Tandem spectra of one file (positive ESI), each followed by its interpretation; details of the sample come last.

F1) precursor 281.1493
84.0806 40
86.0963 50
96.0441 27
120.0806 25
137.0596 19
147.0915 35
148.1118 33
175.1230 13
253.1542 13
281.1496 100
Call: C14H21N2O4+; most likely C14H20N2O4 as [M+H]+. No structure assigned. (p = 0.77). tR 194 s.
Chance of each structure for C14H20N2O4 [M+H]+: CC(=O)NC(CCCCn1c(C)ccc1C=O)C(=O)O (in silico) 0.09; CC(=O)NC1C=CC(CCC(NC(C)=O)C(=O)O)C=C1 0.03; other 0.88
Annotated peaks: 84.0806: C5H10N+; 86.0963: C5H12N+; 96.0441: C5H6NO+; 120.0806: C8H10N+; 137.0596: C8H9O2+; 147.0915: C9H11N2+; 148.1118: C10H14N+; 175.1230: C11H15N2+; 253.1542: C13H21N2O3+ loss of CO; 281.1496: C14H21N2O4+ (precursor)

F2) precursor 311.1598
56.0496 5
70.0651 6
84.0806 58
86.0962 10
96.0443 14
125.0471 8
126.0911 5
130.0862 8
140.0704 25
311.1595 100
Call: C15H23N2O5+; most likely C15H22N2O5 as [M+H]+. No structure assigned. Class: Carboxylic acids and derivatives. (p = 0.84). tR 194 s.
Annotated peaks: 56.0496: C3H6N+; 70.0651: C4H8N+; 84.0806: C5H10N+; 86.0962: C5H12N+; 96.0443: C5H6NO+; 125.0471: C6H7NO2+•; 126.0911: C7H12NO+; 130.0862: C6H12NO2+; 140.0704: C7H10NO2+; 311.1595: C15H23N2O5+ (precursor)

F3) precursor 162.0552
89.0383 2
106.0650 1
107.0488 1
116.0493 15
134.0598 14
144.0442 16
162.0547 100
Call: Composition C9H8NO2+; not identified further. Class: Quinolines and derivatives. (p = 1.00). tR 190 s.
Annotated peaks: 89.0383: C7H5+ loss of C2H3NO2; 106.0650: C7H8N+ loss of C2O2; 107.0488: C7H7O+ loss of C2HNO; 116.0493: C8H6N+ loss of CH2O2; 134.0598: C8H8NO+ loss of CO; 144.0442: C9H6NO+ loss of H2O; 162.0547: C9H8NO2+ (precursor)

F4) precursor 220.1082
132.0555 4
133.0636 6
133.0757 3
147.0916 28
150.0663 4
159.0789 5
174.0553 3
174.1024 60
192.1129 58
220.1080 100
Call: C11H14N3O2+; most likely C11H13N3O2 as [M+H]+. No structure assigned. (p = 0.98). tR 192 s.
Annotated peaks: 132.0555: C7H6N3+ loss of C4H8O2; 133.0636: C7H7N3+•; 133.0757: C8H9N2+ loss of C3H5NO2; 147.0916: C9H11N2+ loss of C2H3NO2; 150.0663: C7H8N3O+ loss of C4H6O; 174.0553: C10H8NO2+ loss of CH6N2; 174.1024: C10H12N3+ loss of CH2O2; 192.1129: C10H14N3O+ loss of CO; 220.1080: C11H14N3O2+ (precursor)

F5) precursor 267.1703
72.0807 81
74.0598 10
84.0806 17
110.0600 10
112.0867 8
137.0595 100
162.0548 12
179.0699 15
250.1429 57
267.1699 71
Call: Composition C14H23N2O3+; not identified further. Class: Phenols. (p = 1.00). tR 185 s.
Annotated peaks: 72.0807: C4H10N+; 74.0598: C3H8NO+; 84.0806: C5H10N+; 110.0600: C6H8NO+; 137.0595: C8H9O2+; 179.0699: C10H11O3+ loss of C4H12N2; 250.1429: C14H20NO3+ loss of NH3; 267.1699: C14H23N2O3+ (precursor)

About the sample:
Organism or sample type: Mus musculus
Mass spectrometer: Q Exactive
Material: feces
Method: Q Exactive
Strain: C57BL/6J
Data set: Hyperglycemic Gut Antibiotic Resilience
Repository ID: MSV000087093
